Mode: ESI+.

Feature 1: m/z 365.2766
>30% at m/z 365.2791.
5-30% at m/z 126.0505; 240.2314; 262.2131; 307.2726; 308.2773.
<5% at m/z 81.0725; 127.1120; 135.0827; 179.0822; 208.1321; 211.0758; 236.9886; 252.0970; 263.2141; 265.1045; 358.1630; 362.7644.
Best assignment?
Fragment formulas: 262.2131 C15H29NNaO+, 240.2314 C15H30NO+, 208.1321 C10H19NNaO2+, 127.1120 C8H15O+. [M+Na]+ of C19H38N2O3: Lauramidopropyl betaine, CCCCCCCCCCCC(=O)NCCC[N+](C)(C)CC(=O)[O-], or an isomer much like it. Estimated probability 1.00. Retention time: 278 s.
Possible structures for C19H38N2O3 [M+Na]+ (probability): Lauramidopropyl betaine, CCCCCCCCCCCC(=O)NCCC[N+](C)(C)CC(=O)[O-], p=100% | none of these, p=0%

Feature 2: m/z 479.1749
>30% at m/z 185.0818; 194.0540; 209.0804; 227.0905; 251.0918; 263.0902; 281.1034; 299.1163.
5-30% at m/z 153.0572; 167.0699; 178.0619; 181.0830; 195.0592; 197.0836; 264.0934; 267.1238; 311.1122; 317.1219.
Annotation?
Main product ions: 281.1034 C14H17O6+, 227.0905 C11H15O5+, 209.0804 C11H13O4+, 185.0818 C9H13O4+. [M+H]+ of C20H30O13. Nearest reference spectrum Kelampayoside A, COc1c(OC)cc(OC2OC(COC3OCC(O)(CO)C3O)C(O)C(O)C2O)cc1OC; the fit is partial, so an isomer is as likely. The isomer 2-[(3,4,5-trihydroxyoxan-2-yl)oxymethyl]-6-(3,4,5-trimethoxyphenoxy)oxane-3,4,5-triol (COc1cc(OC2OC(COC3OCC(O)C(O)C3O)C(O)C(O)C2O)cc(OC)c1OC) fits about as well. Retention time: 137 s.

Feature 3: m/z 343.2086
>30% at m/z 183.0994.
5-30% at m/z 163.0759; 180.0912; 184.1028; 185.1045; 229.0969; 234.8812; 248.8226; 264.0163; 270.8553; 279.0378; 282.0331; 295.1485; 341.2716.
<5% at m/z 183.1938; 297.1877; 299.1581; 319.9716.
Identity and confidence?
Fragments: 183.0994 C8H16NaO3+, 163.0759 C10H11O2+. Ion formula C16H32NaO6+; adduct and structure open. Estimated probability 0.94. Retention time: 85 s.

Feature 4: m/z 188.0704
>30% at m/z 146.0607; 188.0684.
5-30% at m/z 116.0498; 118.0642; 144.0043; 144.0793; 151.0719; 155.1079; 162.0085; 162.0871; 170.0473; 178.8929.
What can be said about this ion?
Peaks explained: 146.0607 C9H8NO+, 144.0793 C10H10N+, 118.0642 C8H8N+, 116.0498 C8H6N+. Ion formula C11H10NO2+; adduct and structure open. Estimated probability 1.00. Retention time: 75 s.

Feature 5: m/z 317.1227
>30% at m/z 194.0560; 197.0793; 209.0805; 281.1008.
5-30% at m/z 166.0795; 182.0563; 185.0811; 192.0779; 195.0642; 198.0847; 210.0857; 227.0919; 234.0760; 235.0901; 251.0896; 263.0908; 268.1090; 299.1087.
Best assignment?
Peaks explained: 281.1008 C14H17O6+, 209.0805 C11H13O4+, 197.0793 C10H13O4+. Ion formula C14H21O8+; adduct and structure open. May be an in-source fragment. Estimated probability 1.00. Retention time: 137 s.

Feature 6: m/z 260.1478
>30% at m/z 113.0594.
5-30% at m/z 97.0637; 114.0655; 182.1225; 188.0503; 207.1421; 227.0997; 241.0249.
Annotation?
Peaks explained: 113.0594 C6H9O2+, 97.0637 C6H9O+. Ion formula C12H22NO5+; adduct and structure open. Estimated probability 0.94. Retention time: 271 s.

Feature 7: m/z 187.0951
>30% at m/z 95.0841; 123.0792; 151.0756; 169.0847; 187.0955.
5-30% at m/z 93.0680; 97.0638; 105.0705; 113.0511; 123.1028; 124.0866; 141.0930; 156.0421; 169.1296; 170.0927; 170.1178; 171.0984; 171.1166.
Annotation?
Assigned ions: 151.0756 C9H11O2+, 123.0792 C8H11O+, 95.0841 C7H11+. C9H15O4+; most likely C9H14O4 as [M+H]+. No structure assigned. Estimated probability 0.87. Retention time: 146 s.

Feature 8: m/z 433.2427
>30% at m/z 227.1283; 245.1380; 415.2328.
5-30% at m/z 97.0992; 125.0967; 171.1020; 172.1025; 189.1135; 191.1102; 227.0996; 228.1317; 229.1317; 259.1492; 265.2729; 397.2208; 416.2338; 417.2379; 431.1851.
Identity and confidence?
Fragments: 415.2328 C21H35O8+, 227.1283 C12H19O4+. Ion formula probably C21H37O9+. Retention time: 260 s.

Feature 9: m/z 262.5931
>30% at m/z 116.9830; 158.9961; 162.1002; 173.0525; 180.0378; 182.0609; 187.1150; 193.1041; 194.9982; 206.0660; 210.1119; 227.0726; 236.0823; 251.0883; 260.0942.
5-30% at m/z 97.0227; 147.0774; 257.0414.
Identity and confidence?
No annotation. Retention time: 152 s.

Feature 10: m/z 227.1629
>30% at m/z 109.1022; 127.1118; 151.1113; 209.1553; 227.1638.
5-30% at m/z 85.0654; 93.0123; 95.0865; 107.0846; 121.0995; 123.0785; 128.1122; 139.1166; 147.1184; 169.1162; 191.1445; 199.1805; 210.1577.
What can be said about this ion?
Assigned ions: 209.1553 C13H21O2+, 127.1118 C8H15O+. Ion formula C13H23O3+; adduct and structure open. Estimated probability 1.00. Retention time: 175 s.

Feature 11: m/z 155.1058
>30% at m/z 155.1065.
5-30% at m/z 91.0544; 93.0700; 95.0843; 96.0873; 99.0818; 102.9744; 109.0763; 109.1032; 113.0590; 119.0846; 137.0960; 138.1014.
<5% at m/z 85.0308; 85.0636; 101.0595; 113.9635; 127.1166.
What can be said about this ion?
Assigned ions: 137.0960 C9H13O+, 119.0846 C9H11+, 113.0590 C6H9O2+, 99.0818 C6H11O+, 95.0843 C7H11+, 93.0700 C7H9+. C9H15O2+; most likely C9H14O2 as [M+H]+. No structure assigned. Likely class: Lactones. Estimated probability 0.96. Retention time: 214 s.
Possible structures for C9H14O2 [M+H]+ (probability): Octahydrocoumarin, trans-(-)-, O=C1CCC2CCCCC2O1, p=33% | 5-pent-1-enyloxolan-2-one, CCCC=CC1CCC(=O)O1, p=18% | 5-(3-methylbut-1-enyl)oxolan-2-one, CC(C)C=CC1CCC(=O)O1, p=5% | 5-(2,2-dimethylcyclopropyl)oxolan-2-one, CC1(C)CC1C1CCC(=O)O1, p=3% | none of these, p=41%

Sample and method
Source: Homo sapiens
Acquired on: maXis
Sample metadata: method: reverse phase C18, positive ESI, Maxis Impact II; time: Week 5; clinical group: healthy; material: skin swab, armpit
Dataset: Lululemon clothes study
Tags: clothes, beauty
